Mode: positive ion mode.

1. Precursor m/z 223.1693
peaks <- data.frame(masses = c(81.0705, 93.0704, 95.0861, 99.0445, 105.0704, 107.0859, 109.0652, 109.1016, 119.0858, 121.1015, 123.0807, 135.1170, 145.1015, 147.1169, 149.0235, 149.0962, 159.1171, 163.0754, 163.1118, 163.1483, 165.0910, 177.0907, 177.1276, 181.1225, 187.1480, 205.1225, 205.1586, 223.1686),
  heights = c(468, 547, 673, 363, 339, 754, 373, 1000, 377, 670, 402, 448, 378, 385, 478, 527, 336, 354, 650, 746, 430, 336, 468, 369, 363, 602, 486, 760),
  ion = c("C6H9+", "C7H9+", "C7H11+", "C5H7O2+", "C8H9+", "C8H11+", "C7H9O+", "C8H13+", "C9H11+", NA, NA, "C10H15+ (C4H8O2 lost)", "C11H13+ (C3H10O2 lost)", "C11H15+ (C3H8O2 lost)", NA, "C10H13O+ (C4H10O lost)", "C12H15+ (C2H8O2 lost)", NA, "C11H15O+ (C3H8O lost)", "C12H19+ (C2H4O2 lost)", "C10H13O2+ (C4H10 lost)", NA, "C12H17O+ (C2H6O lost)", "C11H17O2+ (C3H6 lost)", "C14H19+ (2 H2O lost)", NA, "C14H21O+ (H2O lost)", "precursor"))
Annotation?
C14H23O2+; most likely C14H22O2 as [M+H]+. No structure assigned. (p = 0.89). RT 462 s.

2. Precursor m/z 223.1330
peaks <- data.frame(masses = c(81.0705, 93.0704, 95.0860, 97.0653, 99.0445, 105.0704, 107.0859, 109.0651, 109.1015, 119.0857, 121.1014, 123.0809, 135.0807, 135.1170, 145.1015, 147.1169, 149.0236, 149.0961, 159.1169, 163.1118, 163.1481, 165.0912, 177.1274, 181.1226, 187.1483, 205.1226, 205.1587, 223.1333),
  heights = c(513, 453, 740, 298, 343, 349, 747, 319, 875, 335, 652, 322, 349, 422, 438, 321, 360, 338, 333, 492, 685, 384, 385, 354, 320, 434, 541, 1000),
  ion = c("C6H9+", "C7H9+", "C7H11+", "C6H9O+", "C5H7O2+", "C8H9+", "C8H11+", "C7H9O+", "C8H13+", "C9H11+", NA, NA, "C9H11O+ (C4H8O2 lost)", "C10H15+ (C3H4O3 lost)", "C11H13+ (C2H6O3 lost)", "C11H15+ (C2H4O3 lost)", NA, "C10H13O+ (C3H6O2 lost)", "C12H15+ (CH2O2 + H2O lost)", "C11H15O+ (C2H4O2 lost)", NA, "C10H13O2+ (C3H6O lost)", "C12H17O+ (CH2O2 lost)", "C11H17O2+ (C2H2O lost)", NA, "C13H17O2+ (H2O lost)", NA, "precursor"))
Annotation?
Composition C13H19O3+; not identified further. (p = 1.00). RT 462 s.

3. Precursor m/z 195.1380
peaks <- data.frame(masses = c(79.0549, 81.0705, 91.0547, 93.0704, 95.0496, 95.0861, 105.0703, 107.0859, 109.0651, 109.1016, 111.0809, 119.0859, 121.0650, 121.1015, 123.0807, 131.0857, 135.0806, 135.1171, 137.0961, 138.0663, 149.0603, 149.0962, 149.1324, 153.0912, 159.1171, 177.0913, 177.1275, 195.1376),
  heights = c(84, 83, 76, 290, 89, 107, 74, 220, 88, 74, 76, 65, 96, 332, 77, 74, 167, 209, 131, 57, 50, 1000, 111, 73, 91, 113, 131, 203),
  ion = c("C6H7+", "C6H9+", "C7H7+", "C7H9+", "C6H7O+", "C7H11+", "C8H9+ (C4H10O2 lost)", "C8H11+ (C4H8O2 lost)", "C7H9O+ (C5H10O lost)", "C8H13+ (C4H6O2 lost)", "C7H11O+ (C5H8O lost)", "C9H11+ (C3H8O2 lost)", "C8H9O+ (C4H10O lost)", NA, NA, "C10H11+ (C2H8O2 lost)", "C9H11O+ (C3H8O lost)", "C10H15+ (C2H4O2 lost)", "C9H13O+ (C3H6O lost)", NA, NA, "C10H13O+ (C2H6O lost)", "C11H17+ (CH2O2 lost)", "C9H13O2+ (C3H6 lost)", "C12H15+ (2 H2O lost)", NA, "C12H17O+ (H2O lost)", "precursor"))
Which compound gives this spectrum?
Composition C12H19O2+; not identified further. (p = 1.00). RT 463 s.

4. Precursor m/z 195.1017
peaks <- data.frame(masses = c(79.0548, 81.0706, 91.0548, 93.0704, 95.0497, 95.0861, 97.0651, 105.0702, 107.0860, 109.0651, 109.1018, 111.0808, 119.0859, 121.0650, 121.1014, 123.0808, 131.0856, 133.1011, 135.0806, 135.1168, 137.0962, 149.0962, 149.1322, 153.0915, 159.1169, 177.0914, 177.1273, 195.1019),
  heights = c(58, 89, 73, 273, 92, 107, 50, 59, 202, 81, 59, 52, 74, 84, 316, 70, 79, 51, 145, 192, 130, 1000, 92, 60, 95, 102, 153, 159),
  ion = c("C6H7+", "C6H9+", "C7H7+", "C7H9+", "C6H7O+", "C7H11+", "C6H9O+ (C5H6O2 lost)", "C8H9+ (C3H6O3 lost)", "C8H11+ (C3H4O3 lost)", "C7H9O+ (C4H6O2 lost)", "C8H13+ (C3H2O3 lost)", "C7H11O+ (C4H4O2 lost)", "C9H11+ (C2H4O3 lost)", "C8H9O+ (C3H6O2 lost)", NA, NA, "C10H11+ (CH2O2 + H2O lost)", "C10H13+ (CH2O3 lost)", "C9H11O+ (C2H4O2 lost)", NA, "C9H13O+ (C2H2O2 lost)", "C10H13O+ (CH2O2 lost)", NA, "C9H13O2+ (C2H2O lost)", NA, "C11H13O2+ (H2O lost)", NA, "precursor"))
Best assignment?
Composition C11H15O3+; not identified further. (p = 1.00). RT 463 s.

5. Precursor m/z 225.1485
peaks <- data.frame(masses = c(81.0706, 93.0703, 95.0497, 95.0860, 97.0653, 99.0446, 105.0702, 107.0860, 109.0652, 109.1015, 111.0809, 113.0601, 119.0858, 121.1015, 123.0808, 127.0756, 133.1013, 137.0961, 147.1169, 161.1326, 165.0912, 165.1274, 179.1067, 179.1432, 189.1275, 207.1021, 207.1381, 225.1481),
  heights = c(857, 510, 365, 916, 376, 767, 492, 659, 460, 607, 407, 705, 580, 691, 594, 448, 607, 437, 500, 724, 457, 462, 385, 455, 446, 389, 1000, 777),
  ion = c("C6H9+", "C7H9+", "C6H7O+", "C7H11+", "C6H9O+", "C5H7O2+", "C8H9+", "C8H11+", "C7H9O+", "C8H13+", "C7H11O+", NA, "C9H11+", NA, NA, "C7H11O2+ (C6H10O lost)", "C10H13+ (C3H8O3 lost)", "C9H13O+ (C4H8O2 lost)", "C11H15+ (C2H6O3 lost)", "C12H17+ (CH2O2 + H2O lost)", "C10H13O2+ (C3H8O lost)", NA, "C11H15O2+ (C2H6O lost)", "C12H19O+ (CH2O2 lost)", "C13H17O+ (2 H2O lost)", NA, "C13H19O2+ (H2O lost)", "precursor"))
What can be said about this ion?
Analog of Walleminone (C=C1CC(O)C(O)C(C)C(=O)CC2C1CC2(C)C); mass difference -28.0313, -C2H4. (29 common, 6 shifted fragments) That gives C13H20O3 ([M+H]+). The link is tentative. RT 467 s.

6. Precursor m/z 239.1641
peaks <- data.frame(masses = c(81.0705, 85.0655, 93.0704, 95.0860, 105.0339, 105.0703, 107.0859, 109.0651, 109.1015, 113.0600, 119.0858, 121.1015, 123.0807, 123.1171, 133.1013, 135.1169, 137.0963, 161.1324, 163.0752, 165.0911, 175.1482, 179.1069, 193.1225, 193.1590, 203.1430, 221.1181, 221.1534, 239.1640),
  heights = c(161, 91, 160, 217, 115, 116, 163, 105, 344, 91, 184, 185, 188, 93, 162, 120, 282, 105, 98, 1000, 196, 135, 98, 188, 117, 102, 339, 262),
  ion = c("C6H9+", "C5H9O+", "C7H9+", "C7H11+", NA, "C8H9+", "C8H11+", "C7H9O+", "C8H13+", NA, "C9H11+", NA, NA, "C9H15+", "C10H13+", "C10H15+", "C9H13O+", "C12H17+ (C2H6O3 lost)", NA, "C10H13O2+ (C4H10O lost)", "C13H19+ (CH2O2 + H2O lost)", "C11H15O2+ (C3H8O lost)", NA, "C13H21O+ (CH2O2 lost)", "C14H19O+ (2 H2O lost)", NA, "C14H21O2+ (H2O lost)", "precursor"))
Best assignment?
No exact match. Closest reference: Walleminone, C=C1CC(O)C(O)C(C)C(=O)CC2C1CC2(C)C ([M+H]+ 253.1798), shifted by -14.0157 (-CH2). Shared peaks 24, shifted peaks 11. So [M+H]+ of C14H22O3. The formula is firmer than the structure. RT 471 s.

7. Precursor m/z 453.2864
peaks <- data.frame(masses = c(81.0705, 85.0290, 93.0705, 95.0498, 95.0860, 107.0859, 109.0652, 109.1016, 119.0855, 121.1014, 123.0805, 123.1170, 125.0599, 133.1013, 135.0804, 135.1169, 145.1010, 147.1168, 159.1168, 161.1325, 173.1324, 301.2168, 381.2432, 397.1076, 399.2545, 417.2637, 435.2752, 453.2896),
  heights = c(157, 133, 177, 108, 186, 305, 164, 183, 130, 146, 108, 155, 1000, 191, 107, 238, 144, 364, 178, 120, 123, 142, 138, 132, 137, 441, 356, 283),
  ion = c("C6H9+", "C4H5O2+", "C7H9+", "C6H7O+", "C7H11+", "C8H11+", "C7H9O+", "C8H13+", "C9H11+", NA, NA, "C9H15+", "C7H9O2+", "C10H13+", "C9H11O+", "C10H15+", "C11H13+", "C11H15+", "C12H15+", "C12H17+", "C13H17+", "C20H29O2+", "C25H33O3+ (H8O4 lost)", NA, "C25H35O4+ (3 H2O lost)", "C25H37O5+ (2 H2O lost)", "C25H39O6+ (H2O lost)", "precursor"))
What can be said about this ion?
Composition C25H41O7+; not identified further. (p = 0.96). RT 473 s.

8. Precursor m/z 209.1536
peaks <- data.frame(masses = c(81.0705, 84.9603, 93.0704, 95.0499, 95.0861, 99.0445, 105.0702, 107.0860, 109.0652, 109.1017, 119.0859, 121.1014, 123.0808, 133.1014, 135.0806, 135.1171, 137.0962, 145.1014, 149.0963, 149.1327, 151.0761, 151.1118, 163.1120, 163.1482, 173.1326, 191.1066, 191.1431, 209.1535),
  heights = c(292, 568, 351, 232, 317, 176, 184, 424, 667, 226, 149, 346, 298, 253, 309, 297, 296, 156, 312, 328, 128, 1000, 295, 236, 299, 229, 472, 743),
  ion = c("C6H9+", NA, "C7H9+", "C6H7O+", "C7H11+", "C5H7O2+", "C8H9+", "C8H11+", "C7H9O+", "C8H13+", "C9H11+ (C4H10O2 lost)", NA, NA, "C10H13+ (C3H8O2 lost)", "C9H11O+ (C4H10O lost)", "C10H15+ (C3H6O2 lost)", "C9H13O+ (C4H8O lost)", "C11H13+ (C2H8O2 lost)", "C10H13O+ (C3H8O lost)", "C11H17+ (C2H4O2 lost)", "C9H11O2+ (C4H10 lost)", "C10H15O+ (C3H6O lost)", "C11H15O+ (C2H6O lost)", "C12H19+ (CH2O2 lost)", "C13H17+ (2 H2O lost)", NA, "C13H19O+ (H2O lost)", "precursor"))
What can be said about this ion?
Composition C13H21O2+; not identified further. (p = 1.00). RT 473 s.

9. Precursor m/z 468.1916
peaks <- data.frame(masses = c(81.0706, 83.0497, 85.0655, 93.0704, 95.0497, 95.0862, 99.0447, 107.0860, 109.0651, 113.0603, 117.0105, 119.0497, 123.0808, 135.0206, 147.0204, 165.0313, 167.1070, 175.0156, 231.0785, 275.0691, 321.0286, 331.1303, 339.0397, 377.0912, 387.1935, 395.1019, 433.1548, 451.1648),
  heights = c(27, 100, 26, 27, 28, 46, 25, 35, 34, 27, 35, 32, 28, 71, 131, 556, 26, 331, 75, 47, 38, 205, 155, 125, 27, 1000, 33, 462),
  ion = c(NA, "C5H7O+", NA, NA, NA, "C7H11+", NA, NA, NA, NA, NA, NA, NA, NA, NA, NA, NA, NA, NA, NA, NA, NA, "C16H13NaO5P+", NA, NA, "C20H21NaO5P+ (C4H11N lost)", NA, "C24H29NaO5P+ (NH3 lost)"))
Annotation?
Formula only (level 4): C24H32NO5P, [M+Na]+. RT 475 s.

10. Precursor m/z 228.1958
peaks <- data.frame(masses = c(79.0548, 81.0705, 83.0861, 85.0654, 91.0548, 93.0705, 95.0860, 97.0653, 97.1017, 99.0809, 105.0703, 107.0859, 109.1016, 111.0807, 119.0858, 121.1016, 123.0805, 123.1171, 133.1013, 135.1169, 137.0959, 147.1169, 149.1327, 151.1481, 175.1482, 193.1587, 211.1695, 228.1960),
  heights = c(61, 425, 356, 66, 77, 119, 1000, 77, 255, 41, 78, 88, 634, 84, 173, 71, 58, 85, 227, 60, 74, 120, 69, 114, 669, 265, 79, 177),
  ion = c("C6H7+", "C6H9+", "C6H11+", "C5H9O+", "C7H7+", "C7H9+", "C7H11+", "C6H9O+", "C7H13+", "C6H11O+", "C8H9+", "C8H11+", "C8H13+", "C7H11O+", "C9H11+", NA, NA, "C9H15+", "C10H13+ (C3H13NO2 lost)", "C10H15+ (C3H11NO2 lost)", NA, "C11H15+ (C2H11NO2 lost)", "C11H17+ (C2H9NO2 lost)", "C11H19+ (C2H7NO2 lost)", "C13H19+ (2 H2O + NH3 lost)", "C13H21O+ (H2O + NH3 lost)", "C13H23O2+ (NH3 lost)", "precursor"))
What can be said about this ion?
Composition C13H26NO2+; not identified further. (p = 1.00). RT 476 s.

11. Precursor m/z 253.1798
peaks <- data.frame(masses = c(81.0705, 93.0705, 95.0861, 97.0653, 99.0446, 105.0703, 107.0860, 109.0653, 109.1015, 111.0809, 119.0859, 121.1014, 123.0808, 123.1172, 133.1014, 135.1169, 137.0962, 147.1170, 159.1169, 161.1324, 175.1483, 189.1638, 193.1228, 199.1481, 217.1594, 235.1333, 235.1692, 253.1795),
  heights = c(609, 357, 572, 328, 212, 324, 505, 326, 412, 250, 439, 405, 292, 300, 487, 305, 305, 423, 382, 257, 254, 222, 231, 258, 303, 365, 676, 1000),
  ion = c("C6H9+", "C7H9+", "C7H11+", "C6H9O+", "C5H7O2+", "C8H9+", "C8H11+", "C7H9O+", "C8H13+", "C7H11O+", "C9H11+", NA, NA, "C9H15+", "C10H13+", "C10H15+", "C9H13O+", "C11H15+", "C12H15+ (C3H10O3 lost)", "C12H17+ (C3H8O3 lost)", "C13H19+ (C2H6O3 lost)", "C14H21+ (CH2O2 + H2O lost)", "C12H17O2+ (C3H8O lost)", "C15H19+ (3 H2O lost)", "C15H21O+ (2 H2O lost)", NA, "C15H23O2+ (H2O lost)", "precursor"))
What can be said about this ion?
Composition C15H25O3+; not identified further. (p = 1.00). RT 477 s.

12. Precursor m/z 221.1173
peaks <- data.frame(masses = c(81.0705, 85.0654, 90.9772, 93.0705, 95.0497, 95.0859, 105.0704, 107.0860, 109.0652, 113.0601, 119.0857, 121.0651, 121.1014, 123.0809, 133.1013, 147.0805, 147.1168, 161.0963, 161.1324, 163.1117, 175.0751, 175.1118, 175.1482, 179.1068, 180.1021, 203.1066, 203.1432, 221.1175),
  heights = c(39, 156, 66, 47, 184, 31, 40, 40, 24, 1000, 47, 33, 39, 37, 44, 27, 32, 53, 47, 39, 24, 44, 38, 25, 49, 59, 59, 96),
  ion = c(NA, "C5H9O+", NA, "C7H9+", "C6H7O+", NA, "C8H9+", "C8H11+", NA, "C6H9O2+", "C9H11+", NA, NA, NA, "C10H13+ (C3H4O3 lost)", NA, NA, "C11H13O+ (C2H4O2 lost)", NA, NA, NA, "C12H15O+ (CH2O2 lost)", NA, NA, NA, "C13H15O2+ (H2O lost)", NA, "precursor"))
Identity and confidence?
Composition C13H17O3+; not identified further. (p = 1.00). RT 478 s.

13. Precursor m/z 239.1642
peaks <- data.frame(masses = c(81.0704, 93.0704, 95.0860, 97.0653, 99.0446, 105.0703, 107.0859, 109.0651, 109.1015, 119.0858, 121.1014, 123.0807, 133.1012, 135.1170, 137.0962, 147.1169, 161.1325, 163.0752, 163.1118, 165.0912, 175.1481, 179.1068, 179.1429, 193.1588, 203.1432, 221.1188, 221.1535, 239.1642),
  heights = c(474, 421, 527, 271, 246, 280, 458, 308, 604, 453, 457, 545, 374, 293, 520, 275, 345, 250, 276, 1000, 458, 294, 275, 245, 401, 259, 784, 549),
  ion = c("C6H9+", "C7H9+", "C7H11+", "C6H9O+", "C5H7O2+", "C8H9+", "C8H11+", "C7H9O+", "C8H13+", "C9H11+", NA, NA, "C10H13+", "C10H15+", "C9H13O+", "C11H15+ (C3H8O3 lost)", "C12H17+ (C2H6O3 lost)", NA, "C11H15O+ (C3H8O2 lost)", "C10H13O2+ (C4H10O lost)", "C13H19+ (CH2O2 + H2O lost)", "C11H15O2+ (C3H8O lost)", "C12H19O+ (C2H4O2 lost)", NA, "C14H19O+ (2 H2O lost)", NA, "C14H21O2+ (H2O lost)", "precursor"))
Annotation?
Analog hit: Walleminone | C=C1CC(O)C(O)C(C)C(=O)CC2C1CC2(C)C | [M+H]+ | delta -14.0157 | -CH2. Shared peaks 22, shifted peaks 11. Ion C14H23O3+, neutral C14H22O3. Treat the relationship as a lead only. RT 478 s.

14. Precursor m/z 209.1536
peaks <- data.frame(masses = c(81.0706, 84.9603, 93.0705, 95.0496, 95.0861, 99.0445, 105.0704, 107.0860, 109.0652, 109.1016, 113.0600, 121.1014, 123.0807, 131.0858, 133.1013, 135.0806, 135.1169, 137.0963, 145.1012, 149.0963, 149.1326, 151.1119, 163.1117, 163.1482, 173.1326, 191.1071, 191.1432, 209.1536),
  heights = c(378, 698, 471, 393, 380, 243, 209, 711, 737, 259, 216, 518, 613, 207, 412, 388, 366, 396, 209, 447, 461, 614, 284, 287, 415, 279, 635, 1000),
  ion = c("C6H9+", NA, "C7H9+", "C6H7O+", "C7H11+", "C5H7O2+", "C8H9+", "C8H11+", "C7H9O+", "C8H13+", "C6H9O2+ (C7H12 lost)", NA, NA, "C10H11+ (C3H10O2 lost)", "C10H13+ (C3H8O2 lost)", "C9H11O+ (C4H10O lost)", "C10H15+ (C3H6O2 lost)", "C9H13O+ (C4H8O lost)", "C11H13+ (C2H8O2 lost)", "C10H13O+ (C3H8O lost)", "C11H17+ (C2H4O2 lost)", "C10H15O+ (C3H6O lost)", "C11H15O+ (C2H6O lost)", "C12H19+ (CH2O2 lost)", "C13H17+ (2 H2O lost)", NA, "C13H19O+ (H2O lost)", "precursor"))
Annotation?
Composition C13H21O2+; not identified further. (p = 1.00). RT 479 s.

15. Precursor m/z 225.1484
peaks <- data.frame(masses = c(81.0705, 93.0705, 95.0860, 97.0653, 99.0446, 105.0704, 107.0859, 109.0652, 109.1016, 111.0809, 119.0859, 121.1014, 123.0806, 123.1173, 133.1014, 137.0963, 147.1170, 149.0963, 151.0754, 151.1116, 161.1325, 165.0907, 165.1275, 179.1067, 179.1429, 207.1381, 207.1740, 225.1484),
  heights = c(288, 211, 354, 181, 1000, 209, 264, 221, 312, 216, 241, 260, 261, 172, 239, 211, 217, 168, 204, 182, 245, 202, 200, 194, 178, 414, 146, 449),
  ion = c("C6H9+", "C7H9+", "C7H11+", "C6H9O+", "C5H7O2+", "C8H9+", "C8H11+", "C7H9O+", "C8H13+", "C7H11O+", "C9H11+", NA, NA, "C9H15+", "C10H13+ (C3H8O3 lost)", "C9H13O+ (C4H8O2 lost)", "C11H15+ (C2H6O3 lost)", "C10H13O+ (C3H8O2 lost)", "C9H11O2+ (C4H10O lost)", "C10H15O+ (C3H6O2 lost)", "C12H17+ (CH2O2 + H2O lost)", "C10H13O2+ (C3H8O lost)", "C11H17O+ (C2H4O2 lost)", "C11H15O2+ (C2H6O lost)", "C12H19O+ (CH2O2 lost)", "C13H19O2+ (H2O lost)", NA, "precursor"))
What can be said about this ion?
C13H21O3+; most likely C13H20O3 as [M+H]+. No structure assigned. (p = 0.88). RT 482 s.

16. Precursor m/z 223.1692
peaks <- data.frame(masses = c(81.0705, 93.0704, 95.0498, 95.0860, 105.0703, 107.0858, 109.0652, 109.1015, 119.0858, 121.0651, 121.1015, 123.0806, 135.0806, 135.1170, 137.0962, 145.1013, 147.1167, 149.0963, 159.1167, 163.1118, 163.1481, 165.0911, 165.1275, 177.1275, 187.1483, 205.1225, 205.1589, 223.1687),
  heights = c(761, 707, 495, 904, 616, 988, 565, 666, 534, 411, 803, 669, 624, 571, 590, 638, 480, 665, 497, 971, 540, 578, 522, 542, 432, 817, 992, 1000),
  ion = c("C6H9+", "C7H9+", "C6H7O+", "C7H11+", "C8H9+", "C8H11+", "C7H9O+", "C8H13+", "C9H11+", "C8H9O+", NA, NA, "C9H11O+ (C5H12O lost)", "C10H15+ (C4H8O2 lost)", "C9H13O+ (C5H10O lost)", "C11H13+ (C3H10O2 lost)", "C11H15+ (C3H8O2 lost)", "C10H13O+ (C4H10O lost)", "C12H15+ (C2H8O2 lost)", "C11H15O+ (C3H8O lost)", "C12H19+ (C2H4O2 lost)", "C10H13O2+ (C4H10 lost)", "C11H17O+ (C3H6O lost)", "C12H17O+ (C2H6O lost)", "C14H19+ (2 H2O lost)", NA, "C14H21O+ (H2O lost)", "precursor"))
What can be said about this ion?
Composition C14H23O2+; not identified further. (p = 1.00). RT 482 s.

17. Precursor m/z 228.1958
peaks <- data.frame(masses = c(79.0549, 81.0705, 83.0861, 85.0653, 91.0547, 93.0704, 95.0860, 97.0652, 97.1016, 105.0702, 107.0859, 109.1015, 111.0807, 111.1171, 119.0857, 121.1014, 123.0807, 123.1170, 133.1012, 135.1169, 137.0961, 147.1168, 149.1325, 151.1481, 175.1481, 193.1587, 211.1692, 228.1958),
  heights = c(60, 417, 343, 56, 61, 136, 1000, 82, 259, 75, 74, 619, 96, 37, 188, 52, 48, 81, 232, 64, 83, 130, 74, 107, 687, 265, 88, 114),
  ion = c("C6H7+", "C6H9+", "C6H11+", "C5H9O+", "C7H7+", "C7H9+", "C7H11+", "C6H9O+", "C7H13+", "C8H9+", "C8H11+", "C8H13+", "C7H11O+", NA, "C9H11+", NA, NA, "C9H15+", "C10H13+ (C3H13NO2 lost)", "C10H15+ (C3H11NO2 lost)", NA, "C11H15+ (C2H11NO2 lost)", "C11H17+ (C2H9NO2 lost)", "C11H19+ (C2H7NO2 lost)", "C13H19+ (2 H2O + NH3 lost)", "C13H21O+ (H2O + NH3 lost)", "C13H23O2+ (NH3 lost)", "precursor"))
What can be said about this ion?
Composition C13H26NO2+; not identified further. (p = 1.00). RT 483 s.

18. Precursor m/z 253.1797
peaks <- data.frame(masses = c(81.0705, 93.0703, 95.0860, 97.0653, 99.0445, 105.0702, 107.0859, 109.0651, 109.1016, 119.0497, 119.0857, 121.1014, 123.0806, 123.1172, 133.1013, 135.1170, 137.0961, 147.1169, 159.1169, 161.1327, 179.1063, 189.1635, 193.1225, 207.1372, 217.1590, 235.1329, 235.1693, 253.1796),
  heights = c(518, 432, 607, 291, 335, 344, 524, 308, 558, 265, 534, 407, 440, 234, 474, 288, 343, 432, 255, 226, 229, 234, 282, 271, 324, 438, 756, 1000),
  ion = c("C6H9+", "C7H9+", "C7H11+", "C6H9O+", "C5H7O2+", "C8H9+", "C8H11+", "C7H9O+", "C8H13+", "C8H7O+", "C9H11+", NA, NA, "C9H15+", "C10H13+", "C10H15+", "C9H13O+", "C11H15+", "C12H15+ (C3H10O3 lost)", "C12H17+ (C3H8O3 lost)", "C11H15O2+ (C4H10O lost)", "C14H21+ (CH2O2 + H2O lost)", "C12H17O2+ (C3H8O lost)", NA, "C15H21O+ (2 H2O lost)", NA, "C15H23O2+ (H2O lost)", "precursor"))
Which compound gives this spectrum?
Composition C15H25O3+; not identified further. (p = 1.00). RT 483 s.

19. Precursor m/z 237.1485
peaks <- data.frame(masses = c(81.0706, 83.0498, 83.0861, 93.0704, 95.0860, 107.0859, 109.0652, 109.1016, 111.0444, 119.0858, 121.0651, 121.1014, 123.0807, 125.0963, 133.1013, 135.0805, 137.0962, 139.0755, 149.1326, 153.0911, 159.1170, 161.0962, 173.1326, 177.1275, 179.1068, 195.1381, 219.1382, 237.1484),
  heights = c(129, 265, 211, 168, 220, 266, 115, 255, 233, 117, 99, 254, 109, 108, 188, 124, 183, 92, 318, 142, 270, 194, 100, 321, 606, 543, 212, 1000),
  ion = c("C6H9+", "C5H7O+", "C6H11+", "C7H9+", "C7H11+", "C8H11+", "C7H9O+", "C8H13+", "C6H7O2+", "C9H11+", "C8H9O+", NA, NA, "C8H13O+", "C10H13+", "C9H11O+", "C9H13O+", "C8H11O2+ (C6H10O lost)", "C11H17+ (C3H4O3 lost)", "C9H13O2+ (C5H8O lost)", "C12H15+ (C2H6O3 lost)", "C11H13O+ (C3H8O2 lost)", "C13H17+ (CH2O2 + H2O lost)", "C12H17O+ (C2H4O2 lost)", "C11H15O2+ (C3H6O lost)", "C12H19O2+ (C2H2O lost)", "C14H19O2+ (H2O lost)", "precursor"))
What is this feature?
C14H21O3+; most likely C14H20O3 as [M+H]+. No structure assigned. (p = 0.78). RT 488 s.

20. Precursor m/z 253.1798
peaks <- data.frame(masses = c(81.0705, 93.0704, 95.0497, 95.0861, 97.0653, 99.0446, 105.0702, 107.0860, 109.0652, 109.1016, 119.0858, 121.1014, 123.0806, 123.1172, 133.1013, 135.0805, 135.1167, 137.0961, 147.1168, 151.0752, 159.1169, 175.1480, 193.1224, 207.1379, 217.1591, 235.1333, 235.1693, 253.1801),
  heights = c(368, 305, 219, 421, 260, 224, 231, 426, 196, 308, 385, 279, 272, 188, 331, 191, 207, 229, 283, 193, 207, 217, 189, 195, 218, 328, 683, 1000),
  ion = c("C6H9+", "C7H9+", "C6H7O+", "C7H11+", "C6H9O+", "C5H7O2+", "C8H9+", "C8H11+", "C7H9O+", "C8H13+", "C9H11+", NA, NA, "C9H15+", "C10H13+", "C9H11O+", "C10H15+", "C9H13O+", "C11H15+", "C9H11O2+", "C12H15+ (C3H10O3 lost)", "C13H19+ (C2H6O3 lost)", "C12H17O2+ (C3H8O lost)", "C13H19O2+ (C2H6O lost)", "C15H21O+ (2 H2O lost)", NA, "C15H23O2+ (H2O lost)", "precursor"))
Annotation?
Composition C15H25O3+; not identified further. (p = 1.00). RT 489 s.

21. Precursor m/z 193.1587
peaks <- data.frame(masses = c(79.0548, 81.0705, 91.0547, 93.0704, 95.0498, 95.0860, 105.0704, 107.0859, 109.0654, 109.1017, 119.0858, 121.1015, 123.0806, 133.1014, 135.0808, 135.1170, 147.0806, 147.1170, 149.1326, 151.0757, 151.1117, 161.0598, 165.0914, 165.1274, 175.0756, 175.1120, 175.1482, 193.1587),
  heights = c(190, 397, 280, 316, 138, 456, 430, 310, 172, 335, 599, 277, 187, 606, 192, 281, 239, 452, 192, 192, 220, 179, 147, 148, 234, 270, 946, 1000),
  ion = c("C6H7+", "C6H9+", "C7H7+", "C7H9+", "C6H7O+ (C7H14 lost)", "C7H11+ (C6H10O lost)", "C8H9+ (C5H12O lost)", "C8H11+ (C5H10O lost)", "C7H9O+ (C6H12 lost)", "C8H13+ (C5H8O lost)", "C9H11+ (C4H10O lost)", NA, NA, "C10H13+ (C3H8O lost)", "C9H11O+ (C4H10 lost)", "C10H15+ (C3H6O lost)", NA, "C11H15+ (C2H6O lost)", "C11H17+ (C2H4O lost)", NA, "C10H15O+ (C3H6 lost)", NA, NA, "C11H17O+ (C2H4 lost)", NA, NA, "C13H19+ (H2O lost)", "precursor"))
What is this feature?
Composition C13H21O+; not identified further. May be an in-source fragment. (p = 1.00). RT 490 s.

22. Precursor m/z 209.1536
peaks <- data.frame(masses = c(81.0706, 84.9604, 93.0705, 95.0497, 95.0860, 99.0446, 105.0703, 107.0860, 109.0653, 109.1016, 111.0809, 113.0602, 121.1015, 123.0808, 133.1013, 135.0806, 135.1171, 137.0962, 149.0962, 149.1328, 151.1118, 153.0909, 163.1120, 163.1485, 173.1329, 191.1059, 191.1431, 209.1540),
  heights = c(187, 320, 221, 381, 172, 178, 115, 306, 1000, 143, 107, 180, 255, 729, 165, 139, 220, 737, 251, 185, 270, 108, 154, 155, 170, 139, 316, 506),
  ion = c("C6H9+", NA, "C7H9+", "C6H7O+", "C7H11+", "C5H7O2+", "C8H9+", "C8H11+", "C7H9O+", "C8H13+", "C7H11O+ (C6H10O lost)", "C6H9O2+ (C7H12 lost)", NA, NA, "C10H13+ (C3H8O2 lost)", "C9H11O+ (C4H10O lost)", "C10H15+ (C3H6O2 lost)", "C9H13O+ (C4H8O lost)", "C10H13O+ (C3H8O lost)", "C11H17+ (C2H4O2 lost)", "C10H15O+ (C3H6O lost)", "C9H13O2+ (C4H8 lost)", "C11H15O+ (C2H6O lost)", "C12H19+ (CH2O2 lost)", "C13H17+ (2 H2O lost)", NA, "C13H19O+ (H2O lost)", "precursor"))
What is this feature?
Composition C13H21O2+; not identified further. (p = 1.00). RT 492 s.

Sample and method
Organism listed for the study: Lingulodinium
Mass spectrometer: Q Exactive
Method: positive mode
Setting: coastal pier, red tide bloom
Material: sea spray aerosol (PPL extracted)
Title: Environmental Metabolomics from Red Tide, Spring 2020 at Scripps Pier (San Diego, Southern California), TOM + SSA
